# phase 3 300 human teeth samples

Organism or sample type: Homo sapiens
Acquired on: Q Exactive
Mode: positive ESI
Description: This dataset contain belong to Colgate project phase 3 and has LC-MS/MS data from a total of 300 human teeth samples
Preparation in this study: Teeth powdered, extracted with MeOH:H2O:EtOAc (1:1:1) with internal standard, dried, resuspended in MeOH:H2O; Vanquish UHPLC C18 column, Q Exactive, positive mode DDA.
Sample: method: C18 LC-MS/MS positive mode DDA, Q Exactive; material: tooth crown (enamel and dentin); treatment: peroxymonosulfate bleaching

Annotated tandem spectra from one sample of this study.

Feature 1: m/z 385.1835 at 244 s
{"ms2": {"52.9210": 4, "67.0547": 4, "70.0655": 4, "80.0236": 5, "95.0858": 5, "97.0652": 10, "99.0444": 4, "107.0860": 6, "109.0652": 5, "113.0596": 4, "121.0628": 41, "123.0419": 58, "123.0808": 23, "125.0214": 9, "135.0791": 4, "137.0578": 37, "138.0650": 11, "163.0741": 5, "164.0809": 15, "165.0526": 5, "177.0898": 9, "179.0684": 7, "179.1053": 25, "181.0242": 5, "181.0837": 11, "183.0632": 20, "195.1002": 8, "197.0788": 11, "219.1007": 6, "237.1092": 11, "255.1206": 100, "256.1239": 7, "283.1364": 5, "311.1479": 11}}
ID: Likely formula C17H30O8 ([M+Na]+, ion C17H30NaO8+). This ion alone may not settle the call. Estimated probability 0.90.
Peak assignments: m/z 67.0547 C5H7+; m/z 95.0858 C7H11+; m/z 97.0652 C6H9O+; m/z 99.0444 C5H7O2+; m/z 107.0860 C8H11+; m/z 109.0652 C7H9O+; m/z 113.0596 C6H9O2+; m/z 121.0628 C6H10NaO+; m/z 123.0419 C5H8NaO2+; m/z 125.0214 C4H6NaO3+; m/z 135.0791 C7H12NaO+; m/z 137.0578 C6H10NaO2+; m/z 163.0741 C8H12NaO2+; m/z 165.0526 C7H10NaO3+; m/z 177.0898 C9H14NaO2+; m/z 179.0684 C8H12NaO3+; m/z 179.1053 C9H16NaO2+; m/z 181.0837 C8H14NaO3+; m/z 183.0632 C7H12NaO4+; m/z 195.1002 C9H16NaO3+; m/z 197.0788 C8H14NaO4+; m/z 237.1092 C11H18NaO4+; m/z 255.1206 C11H20NaO5+; m/z 311.1479 C14H24NaO6+ (loss of C3H6O2)

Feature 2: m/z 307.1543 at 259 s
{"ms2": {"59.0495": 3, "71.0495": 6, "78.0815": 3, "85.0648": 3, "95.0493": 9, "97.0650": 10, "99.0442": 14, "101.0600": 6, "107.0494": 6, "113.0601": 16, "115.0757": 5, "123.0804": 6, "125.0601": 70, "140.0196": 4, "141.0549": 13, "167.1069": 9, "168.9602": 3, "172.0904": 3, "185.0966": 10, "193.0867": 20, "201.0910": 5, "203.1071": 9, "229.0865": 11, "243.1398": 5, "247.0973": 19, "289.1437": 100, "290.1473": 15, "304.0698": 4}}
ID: Likely formula C17H22O5 ([M+H]+, ion C17H23O5+). Estimated probability 0.90.
Peak assignments: m/z 71.0495 C4H7O+; m/z 95.0493 C6H7O+; m/z 97.0650 C6H9O+; m/z 99.0442 C5H7O2+; m/z 101.0600 C5H9O2+; m/z 107.0494 C7H7O+; m/z 113.0601 C6H9O2+; m/z 115.0757 C6H11O2+; m/z 125.0601 C7H9O2+; m/z 141.0549 C7H9O3+; m/z 167.1069 C10H15O2+; m/z 185.0966 C13H13O+; m/z 193.0867 C11H13O3+; m/z 201.0910 C13H13O2+; m/z 203.1071 C13H15O2+; m/z 229.0865 C14H13O3+ (loss of C3H10O2); m/z 247.0973 C14H15O4+ (loss of C3H8O); m/z 289.1437 C17H21O4+ (loss of H2O)

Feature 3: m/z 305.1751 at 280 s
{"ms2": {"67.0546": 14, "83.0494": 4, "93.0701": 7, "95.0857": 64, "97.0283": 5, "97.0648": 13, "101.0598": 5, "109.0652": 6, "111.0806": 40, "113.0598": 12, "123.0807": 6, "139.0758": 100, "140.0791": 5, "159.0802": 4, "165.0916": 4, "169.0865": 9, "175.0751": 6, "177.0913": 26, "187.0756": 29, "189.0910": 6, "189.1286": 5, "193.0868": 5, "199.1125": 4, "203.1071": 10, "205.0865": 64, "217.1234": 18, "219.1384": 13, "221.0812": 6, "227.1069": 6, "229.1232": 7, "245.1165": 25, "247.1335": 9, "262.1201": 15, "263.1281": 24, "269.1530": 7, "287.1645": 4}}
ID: Composition C18H25O4+; not identified further. Estimated probability 0.97.
Peak assignments: m/z 67.0546 C5H7+; m/z 83.0494 C5H7O+; m/z 93.0701 C7H9+; m/z 95.0857 C7H11+; m/z 97.0283 C5H5O2+; m/z 97.0648 C6H9O+; m/z 101.0598 C5H9O2+; m/z 109.0652 C7H9O+; m/z 111.0806 C7H11O+; m/z 113.0598 C6H9O2+; m/z 139.0758 C8H11O2+; m/z 159.0802 C11H11O+; m/z 165.0916 C10H13O2+; m/z 169.0865 C9H13O3+; m/z 175.0751 C11H11O2+; m/z 177.0913 C11H13O2+; m/z 187.0756 C12H11O2+; m/z 189.0910 C12H13O2+; m/z 189.1286 C13H17O+; m/z 193.0868 C11H13O3+; m/z 199.1125 C14H15O+; m/z 203.1071 C13H15O2+; m/z 205.0865 C12H13O3+; m/z 217.1234 C14H17O2+ (loss of C4H8O2); m/z 219.1384 C14H19O2+ (loss of C4H6O2); m/z 221.0812 C12H13O4+ (loss of C6H12); m/z 227.1069 C15H15O2+ (loss of C3H10O2); m/z 229.1232 C15H17O2+ (loss of C3H8O2); m/z 247.1335 C15H19O3+ (loss of C3H6O); m/z 262.1201 C15H18O4+•; m/z 263.1281 C15H19O4+ (loss of C3H6); m/z 269.1530 C18H21O2+ (loss of 2 H2O); m/z 287.1645 C18H23O3+ (loss of H2O)

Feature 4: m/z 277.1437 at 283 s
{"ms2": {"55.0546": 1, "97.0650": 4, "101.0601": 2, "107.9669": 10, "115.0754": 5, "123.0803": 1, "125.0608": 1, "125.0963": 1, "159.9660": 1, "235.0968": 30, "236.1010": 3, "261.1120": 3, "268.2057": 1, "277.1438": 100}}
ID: Composition C16H21O4+; not identified further. Estimated probability 0.95.
Peak assignments: m/z 97.0650 C6H9O+; m/z 101.0601 C5H9O2+; m/z 115.0754 C6H11O2+; m/z 235.0968 C13H15O4+ (loss of C3H6); m/z 261.1120 C15H17O4+ (loss of CH4); m/z 277.1438 C16H21O4+ precursor

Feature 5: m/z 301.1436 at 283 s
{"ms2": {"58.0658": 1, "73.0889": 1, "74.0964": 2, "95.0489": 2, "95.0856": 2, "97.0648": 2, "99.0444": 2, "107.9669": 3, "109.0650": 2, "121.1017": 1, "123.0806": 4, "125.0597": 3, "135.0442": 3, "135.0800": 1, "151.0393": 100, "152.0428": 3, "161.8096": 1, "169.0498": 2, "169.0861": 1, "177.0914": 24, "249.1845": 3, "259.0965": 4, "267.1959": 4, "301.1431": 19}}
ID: Likely formula C18H20O4 ([M+H]+, ion C18H21O4+). Estimated probability 0.98.
Peak assignments: m/z 151.0393 C8H7O3+; m/z 177.0914 C11H13O2+; m/z 259.0965 C15H15O4+ (loss of C3H6); m/z 301.1431 C18H21O4+ precursor

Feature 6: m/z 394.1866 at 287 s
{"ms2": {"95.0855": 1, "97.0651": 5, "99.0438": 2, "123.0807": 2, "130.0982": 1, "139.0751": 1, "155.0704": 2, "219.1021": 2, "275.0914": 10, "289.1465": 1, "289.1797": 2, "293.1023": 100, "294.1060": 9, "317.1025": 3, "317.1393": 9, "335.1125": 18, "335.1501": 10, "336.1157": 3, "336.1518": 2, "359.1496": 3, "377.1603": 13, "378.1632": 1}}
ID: Likely formula C20H24O7 ([M+NH4]+, ion C20H28NO7+). Estimated probability 0.99.
Peak assignments: m/z 97.0651 C6H9O+; m/z 275.0914 C15H15O5+; m/z 293.1023 C15H17O6+; m/z 317.1393 C18H21O5+ (loss of C2H7NO2); m/z 335.1125 C17H19O7+ (loss of C3H9N); m/z 335.1501 C18H23O6+ (loss of C2H5NO); m/z 377.1603 C20H25O7+ (loss of NH3)

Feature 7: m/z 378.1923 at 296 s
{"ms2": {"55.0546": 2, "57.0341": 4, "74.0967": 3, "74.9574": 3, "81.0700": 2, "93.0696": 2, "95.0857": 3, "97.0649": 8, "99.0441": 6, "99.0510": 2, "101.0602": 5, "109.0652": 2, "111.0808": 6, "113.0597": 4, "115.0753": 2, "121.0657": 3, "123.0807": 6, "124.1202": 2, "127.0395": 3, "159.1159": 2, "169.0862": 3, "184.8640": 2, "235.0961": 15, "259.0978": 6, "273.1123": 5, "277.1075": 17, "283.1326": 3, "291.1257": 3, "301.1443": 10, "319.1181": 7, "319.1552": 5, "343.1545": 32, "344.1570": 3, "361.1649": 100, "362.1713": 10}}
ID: Likely formula C20H24O6 ([M+NH4]+, ion C20H28NO6+). Estimated probability 0.96.
Peak assignments: m/z 97.0649 C6H9O+; m/z 99.0441 C5H7O2+; m/z 101.0602 C5H9O2+; m/z 111.0808 C7H11O+; m/z 113.0597 C6H9O2+; m/z 235.0961 C13H15O4+; m/z 259.0978 C15H15O4+; m/z 273.1123 C16H17O4+; m/z 277.1075 C15H17O5+; m/z 301.1443 C18H21O4+ (loss of C2H7NO2); m/z 319.1181 C17H19O6+ (loss of C3H9N); m/z 319.1552 C18H23O5+ (loss of C2H5NO); m/z 343.1545 C20H23O5+ (loss of H2O + NH3); m/z 361.1649 C20H25O6+ (loss of NH3)

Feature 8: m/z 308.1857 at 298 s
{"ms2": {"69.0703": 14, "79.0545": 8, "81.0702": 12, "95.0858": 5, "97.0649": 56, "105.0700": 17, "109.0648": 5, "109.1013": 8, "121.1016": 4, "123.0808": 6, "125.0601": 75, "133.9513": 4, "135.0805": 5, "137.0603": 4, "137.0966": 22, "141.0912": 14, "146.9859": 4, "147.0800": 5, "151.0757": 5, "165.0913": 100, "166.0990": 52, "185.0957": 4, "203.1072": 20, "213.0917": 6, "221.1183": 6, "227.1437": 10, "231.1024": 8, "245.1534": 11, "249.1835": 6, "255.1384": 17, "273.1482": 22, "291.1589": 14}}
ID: Composition C17H26NO4+; not identified further. Estimated probability 1.00.
Peak assignments: m/z 69.0703 C5H9+; m/z 79.0545 C6H7+; m/z 81.0702 C6H9+; m/z 95.0858 C7H11+; m/z 97.0649 C6H9O+; m/z 105.0700 C8H9+; m/z 109.0648 C7H9O+; m/z 109.1013 C8H13+; m/z 121.1016 C9H13+; m/z 125.0601 C7H9O2+; m/z 135.0805 C9H11O+; m/z 137.0603 C8H9O2+; m/z 137.0966 C9H13O+; m/z 141.0912 C8H13O2+; m/z 147.0800 C10H11O+; m/z 151.0757 C9H11O2+; m/z 165.0913 C10H13O2+; m/z 166.0990 C10H14O2+•; m/z 203.1072 C13H15O2+; m/z 213.0917 C14H13O2+ (loss of C3H13NO2); m/z 221.1183 C13H17O3+ (loss of C4H9NO); m/z 227.1437 C16H19O+ (loss of CH7NO3); m/z 231.1024 C14H15O3+ (loss of C3H11NO); m/z 245.1534 C16H21O2+ (loss of CH5NO2); m/z 255.1384 C17H19O2+ (loss of 2 H2O + NH3); m/z 273.1482 C17H21O3+ (loss of H2O + NH3); m/z 291.1589 C17H23O4+ (loss of NH3)

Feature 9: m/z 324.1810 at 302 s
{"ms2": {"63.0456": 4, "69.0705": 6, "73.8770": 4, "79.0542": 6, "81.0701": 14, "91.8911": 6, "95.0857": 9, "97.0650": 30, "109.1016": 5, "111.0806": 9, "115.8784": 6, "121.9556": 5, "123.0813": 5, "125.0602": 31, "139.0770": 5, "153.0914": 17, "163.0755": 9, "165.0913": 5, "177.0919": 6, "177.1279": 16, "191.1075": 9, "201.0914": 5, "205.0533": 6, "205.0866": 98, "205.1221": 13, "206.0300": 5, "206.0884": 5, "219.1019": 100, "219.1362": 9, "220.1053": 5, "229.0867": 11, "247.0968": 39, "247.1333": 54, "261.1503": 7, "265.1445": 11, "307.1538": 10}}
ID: Composition C17H26NO5+; not identified further. Estimated probability 0.98.
Peak assignments: m/z 69.0705 C5H9+; m/z 79.0542 C6H7+; m/z 81.0701 C6H9+; m/z 95.0857 C7H11+; m/z 97.0650 C6H9O+; m/z 109.1016 C8H13+; m/z 111.0806 C7H11O+; m/z 125.0602 C7H9O2+; m/z 153.0914 C9H13O2+; m/z 163.0755 C10H11O2+; m/z 165.0913 C10H13O2+; m/z 177.0919 C11H13O2+; m/z 177.1279 C12H17O+; m/z 191.1075 C12H15O2+; m/z 205.0866 C12H13O3+; m/z 205.1221 C13H17O2+; m/z 219.1019 C13H15O3+; m/z 229.0867 C14H13O3+ (loss of C3H13NO2); m/z 247.0968 C14H15O4+ (loss of C3H11NO); m/z 247.1333 C15H19O3+ (loss of C2H7NO2); m/z 265.1445 C15H21O4+ (loss of C2H5NO); m/z 307.1538 C17H23O5+ (loss of NH3)

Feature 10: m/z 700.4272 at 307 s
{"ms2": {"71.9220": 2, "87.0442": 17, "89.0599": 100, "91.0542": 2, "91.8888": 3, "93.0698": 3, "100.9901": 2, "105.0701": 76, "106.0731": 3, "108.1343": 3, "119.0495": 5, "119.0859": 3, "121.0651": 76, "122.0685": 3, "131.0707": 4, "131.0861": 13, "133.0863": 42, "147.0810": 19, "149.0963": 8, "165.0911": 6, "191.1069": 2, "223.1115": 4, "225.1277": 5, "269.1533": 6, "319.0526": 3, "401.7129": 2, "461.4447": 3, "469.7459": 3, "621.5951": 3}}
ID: Likely formula C36H58O12 ([M+NH4]+, ion C36H62NO12+). Estimated probability 0.95.
Peak assignments: m/z 87.0442 C4H7O2+; m/z 89.0599 C4H9O2+; m/z 105.0701 C8H9+; m/z 119.0495 C8H7O+; m/z 121.0651 C8H9O+; m/z 131.0707 C6H11O3+; m/z 131.0861 C10H11+; m/z 133.0863 C6H13O3+; m/z 147.0810 C10H11O+; m/z 149.0963 C10H13O+; m/z 165.0911 C10H13O2+; m/z 223.1115 C16H15O+; m/z 225.1277 C16H17O+; m/z 269.1533 C18H21O2+

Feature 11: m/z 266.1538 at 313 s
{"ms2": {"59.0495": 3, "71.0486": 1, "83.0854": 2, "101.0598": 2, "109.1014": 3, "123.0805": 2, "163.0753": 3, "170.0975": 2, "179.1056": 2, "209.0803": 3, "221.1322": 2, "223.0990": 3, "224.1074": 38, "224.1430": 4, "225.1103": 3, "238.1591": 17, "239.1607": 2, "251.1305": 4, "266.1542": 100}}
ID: Tentative composition C18H20NO+. Estimated probability 0.87.
Peak assignments: m/z 59.0495 C3H7O+; m/z 83.0854 C6H11+; m/z 109.1014 C8H13+; m/z 170.0975 C12H12N+ (loss of C6H8O); m/z 221.1322 C17H17+ (loss of CH3NO); m/z 224.1074 C15H14NO+ (loss of C3H6); m/z 224.1430 C16H18N+ (loss of C2H2O); m/z 238.1591 C17H20N+ (loss of CO); m/z 251.1305 C17H17NO+•; m/z 266.1542 C18H20NO+ precursor
Chance of each structure for C18H19NO [M+H]+: CC1=CC(=O)C(C(C)C)=CC1=NC=Cc1ccccc1 (in silico): 0.08; CC1(C)C=Cc2[nH]c3c(c2C=C1)C=CC(C)(C=O)C=C3: 0.04; something else: 0.88

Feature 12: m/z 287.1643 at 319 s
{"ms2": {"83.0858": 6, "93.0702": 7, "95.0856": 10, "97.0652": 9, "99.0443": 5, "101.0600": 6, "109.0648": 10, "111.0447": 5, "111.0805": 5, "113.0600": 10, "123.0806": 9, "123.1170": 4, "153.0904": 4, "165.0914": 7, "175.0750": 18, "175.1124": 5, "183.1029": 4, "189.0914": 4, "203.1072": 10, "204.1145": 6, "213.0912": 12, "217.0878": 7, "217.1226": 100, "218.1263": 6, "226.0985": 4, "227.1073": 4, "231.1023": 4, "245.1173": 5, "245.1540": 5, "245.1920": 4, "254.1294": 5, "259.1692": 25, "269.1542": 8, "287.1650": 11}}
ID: Composition C18H23O3+; not identified further. Estimated probability 0.99.
Peak assignments: m/z 83.0858 C6H11+; m/z 93.0702 C7H9+; m/z 95.0856 C7H11+; m/z 97.0652 C6H9O+; m/z 99.0443 C5H7O2+; m/z 101.0600 C5H9O2+; m/z 109.0648 C7H9O+; m/z 111.0447 C6H7O2+; m/z 111.0805 C7H11O+; m/z 113.0600 C6H9O2+; m/z 165.0914 C10H13O2+; m/z 175.0750 C11H11O2+; m/z 175.1124 C12H15O+; m/z 183.1029 C10H15O3+; m/z 189.0914 C12H13O2+ (loss of C6H10O); m/z 203.1072 C13H15O2+ (loss of C5H8O); m/z 213.0912 C14H13O2+ (loss of C4H10O); m/z 217.1226 C14H17O2+ (loss of C4H6O); m/z 231.1023 C14H15O3+ (loss of C4H8); m/z 245.1173 C15H17O3+ (loss of C3H6); m/z 245.1540 C16H21O2+ (loss of C2H2O); m/z 259.1692 C17H23O2+ (loss of CO); m/z 269.1542 C18H21O2+ (loss of H2O); m/z 287.1650 C18H23O3+ precursor

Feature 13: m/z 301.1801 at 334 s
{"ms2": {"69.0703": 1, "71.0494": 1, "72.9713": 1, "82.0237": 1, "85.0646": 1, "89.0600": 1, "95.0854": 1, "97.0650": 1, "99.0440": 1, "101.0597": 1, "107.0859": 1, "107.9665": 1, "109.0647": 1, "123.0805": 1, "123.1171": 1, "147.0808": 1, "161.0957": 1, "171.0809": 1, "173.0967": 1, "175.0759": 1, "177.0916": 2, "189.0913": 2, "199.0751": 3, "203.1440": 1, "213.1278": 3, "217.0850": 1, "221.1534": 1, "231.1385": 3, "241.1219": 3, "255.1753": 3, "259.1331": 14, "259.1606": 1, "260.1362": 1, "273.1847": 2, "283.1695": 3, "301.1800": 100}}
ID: Composition C19H25O3+; not identified further. Estimated probability 1.00.
Peak assignments: m/z 95.0854 C7H11+; m/z 97.0650 C6H9O+; m/z 99.0440 C5H7O2+; m/z 101.0597 C5H9O2+; m/z 107.0859 C8H11+; m/z 109.0647 C7H9O+; m/z 123.1171 C9H15+; m/z 161.0957 C11H13O+; m/z 171.0809 C12H11O+; m/z 173.0967 C12H13O+; m/z 175.0759 C11H11O2+; m/z 177.0916 C11H13O2+; m/z 189.0913 C12H13O2+; m/z 199.0751 C13H11O2+; m/z 203.1440 C14H19O+ (loss of C5H6O2); m/z 213.1278 C15H17O+ (loss of C4H8O2); m/z 221.1534 C14H21O2+ (loss of C5H4O); m/z 231.1385 C15H19O2+ (loss of C4H6O); m/z 241.1219 C16H17O2+ (loss of C3H8O); m/z 255.1753 C18H23O+ (loss of CH2O2); m/z 259.1331 C16H19O3+ (loss of C3H6); m/z 273.1847 C18H25O2+ (loss of CO); m/z 283.1695 C19H23O2+ (loss of H2O); m/z 301.1800 C19H25O3+ precursor

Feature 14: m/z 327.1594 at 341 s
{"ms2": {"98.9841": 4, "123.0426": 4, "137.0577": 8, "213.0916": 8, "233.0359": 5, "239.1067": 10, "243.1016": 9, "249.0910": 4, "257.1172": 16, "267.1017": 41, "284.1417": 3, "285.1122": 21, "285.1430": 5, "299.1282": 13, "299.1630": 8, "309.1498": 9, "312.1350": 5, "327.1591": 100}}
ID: Composition C20H23O4+; not identified further. Estimated probability 1.00.
Peak assignments: m/z 213.0916 C14H13O2+; m/z 239.1067 C16H15O2+ (loss of C4H8O2); m/z 243.1016 C15H15O3+ (loss of C5H8O); m/z 249.0910 C17H13O2+ (loss of C3H10O2); m/z 257.1172 C16H17O3+ (loss of C4H6O); m/z 267.1017 C17H15O3+ (loss of C3H8O); m/z 285.1122 C17H17O4+ (loss of C3H6); m/z 299.1282 C18H19O4+ (loss of C2H4); m/z 309.1498 C20H21O3+ (loss of H2O); m/z 312.1350 C19H20O4+•; m/z 327.1591 C20H23O4+ precursor

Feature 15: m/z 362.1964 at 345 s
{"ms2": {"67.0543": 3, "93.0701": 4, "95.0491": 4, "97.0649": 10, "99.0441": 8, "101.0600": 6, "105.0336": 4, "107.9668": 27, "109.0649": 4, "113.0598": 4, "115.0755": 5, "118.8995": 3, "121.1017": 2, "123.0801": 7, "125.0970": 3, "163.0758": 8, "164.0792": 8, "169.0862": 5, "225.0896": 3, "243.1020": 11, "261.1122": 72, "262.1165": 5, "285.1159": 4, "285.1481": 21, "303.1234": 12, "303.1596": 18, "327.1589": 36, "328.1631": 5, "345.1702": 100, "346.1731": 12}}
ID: Likely formula C20H24O5 ([M+NH4]+, ion C20H28NO5+). Estimated probability 0.98.
Peak assignments: m/z 97.0649 C6H9O+; m/z 99.0441 C5H7O2+; m/z 101.0600 C5H9O2+; m/z 113.0598 C6H9O2+; m/z 115.0755 C6H11O2+; m/z 163.0758 C10H11O2+; m/z 169.0862 C9H13O3+; m/z 243.1020 C15H15O3+; m/z 261.1122 C15H17O4+; m/z 285.1481 C18H21O3+ (loss of C2H7NO2); m/z 303.1234 C17H19O5+ (loss of C3H9N); m/z 303.1596 C18H23O4+ (loss of C2H5NO); m/z 327.1589 C20H23O4+ (loss of H2O + NH3); m/z 345.1702 C20H25O5+ (loss of NH3)

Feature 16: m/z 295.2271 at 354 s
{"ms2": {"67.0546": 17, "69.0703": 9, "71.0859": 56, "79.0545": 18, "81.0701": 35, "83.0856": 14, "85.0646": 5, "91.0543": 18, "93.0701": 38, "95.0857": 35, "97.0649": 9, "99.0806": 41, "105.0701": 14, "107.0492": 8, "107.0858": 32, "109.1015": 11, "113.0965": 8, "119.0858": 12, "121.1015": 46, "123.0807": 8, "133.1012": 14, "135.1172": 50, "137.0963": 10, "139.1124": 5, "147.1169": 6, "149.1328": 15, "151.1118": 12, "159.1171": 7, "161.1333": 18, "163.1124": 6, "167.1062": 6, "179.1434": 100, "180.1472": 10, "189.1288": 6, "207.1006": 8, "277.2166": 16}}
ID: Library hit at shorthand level: FA 18:3;O | C18H30O3 | [M+H]+.
Peak assignments: m/z 67.0546 C5H7+; m/z 69.0703 C5H9+; m/z 71.0859 C5H11+; m/z 79.0545 C6H7+; m/z 81.0701 C6H9+; m/z 83.0856 C6H11+; m/z 85.0646 C5H9O+; m/z 91.0543 C7H7+; m/z 93.0701 C7H9+; m/z 95.0857 C7H11+; m/z 97.0649 C6H9O+; m/z 99.0806 C6H11O+; m/z 105.0701 C8H9+; m/z 107.0492 C7H7O+; m/z 107.0858 C8H11+; m/z 109.1015 C8H13+; m/z 119.0858 C9H11+; m/z 121.1015 C9H13+; m/z 133.1012 C10H13+; m/z 135.1172 C10H15+; m/z 137.0963 C9H13O+; m/z 147.1169 C11H15+; m/z 149.1328 C11H17+; m/z 151.1118 C10H15O+; m/z 159.1171 C12H15+; m/z 161.1333 C12H17+; m/z 163.1124 C11H15O+; m/z 167.1062 C10H15O2+; m/z 179.1434 C12H19O+; m/z 277.2166 C18H29O2+ (loss of H2O)

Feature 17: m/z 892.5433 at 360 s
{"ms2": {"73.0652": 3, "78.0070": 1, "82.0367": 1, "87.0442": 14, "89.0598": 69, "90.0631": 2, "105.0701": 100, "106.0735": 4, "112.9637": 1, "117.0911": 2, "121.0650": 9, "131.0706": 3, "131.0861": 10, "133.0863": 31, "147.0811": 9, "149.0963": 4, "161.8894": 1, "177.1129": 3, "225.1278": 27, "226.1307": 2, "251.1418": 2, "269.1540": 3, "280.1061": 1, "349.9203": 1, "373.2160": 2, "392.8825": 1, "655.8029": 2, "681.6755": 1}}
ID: Likely formula C48H74O14 ([M+NH4]+, ion C48H78NO14+). Estimated probability 0.95.
Peak assignments: m/z 87.0442 C4H7O2+; m/z 105.0701 C8H9+; m/z 121.0650 C8H9O+; m/z 131.0861 C10H11+; m/z 147.0811 C10H11O+; m/z 149.0963 C10H13O+; m/z 225.1278 C16H17O+
Chance of each structure for C48H74O14 [M+NH4]+: CC(c1ccccc1)c1ccc(OCCOCCOCCOCCOCCOCCOCCOCCOCCOCCOCCOCCOCCO)c(C(C)c2ccccc2)c1: 0.30; something else: 0.70

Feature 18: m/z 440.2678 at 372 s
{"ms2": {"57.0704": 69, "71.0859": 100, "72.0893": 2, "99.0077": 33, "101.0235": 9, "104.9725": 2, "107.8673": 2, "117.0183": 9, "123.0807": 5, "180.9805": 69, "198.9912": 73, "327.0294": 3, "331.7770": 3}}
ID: [M+NH4]+ of Docusate (C20H38O7S); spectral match. CCCCC(CC)COC(=O)CC(C(=O)OCC(CC)CCCC)S(=O)(=O)O.
Peak assignments: m/z 57.0704 C4H9+ from *CCCC; m/z 71.0859 C5H11+; m/z 99.0077 C4H3O3+; m/z 101.0235 C4H5O3+; m/z 117.0183 C4H5O4+; m/z 180.9805 C4H5O6S+; m/z 198.9912 C4H7O7S+

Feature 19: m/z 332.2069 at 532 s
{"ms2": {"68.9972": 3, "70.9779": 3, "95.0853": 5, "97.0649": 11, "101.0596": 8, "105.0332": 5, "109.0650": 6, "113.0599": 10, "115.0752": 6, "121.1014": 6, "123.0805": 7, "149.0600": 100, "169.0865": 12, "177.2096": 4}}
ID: Formula only (level 4): ion C16H30NO6+; adduct uncertain.
Peak assignments: m/z 95.0853 C7H11+; m/z 97.0649 C6H9O+; m/z 101.0596 C5H9O2+; m/z 105.0332 C7H5O+; m/z 109.0650 C7H9O+; m/z 113.0599 C6H9O2+; m/z 115.0752 C6H11O2+; m/z 121.1014 C9H13+; m/z 149.0600 C9H9O2+; m/z 169.0865 C9H13O3+
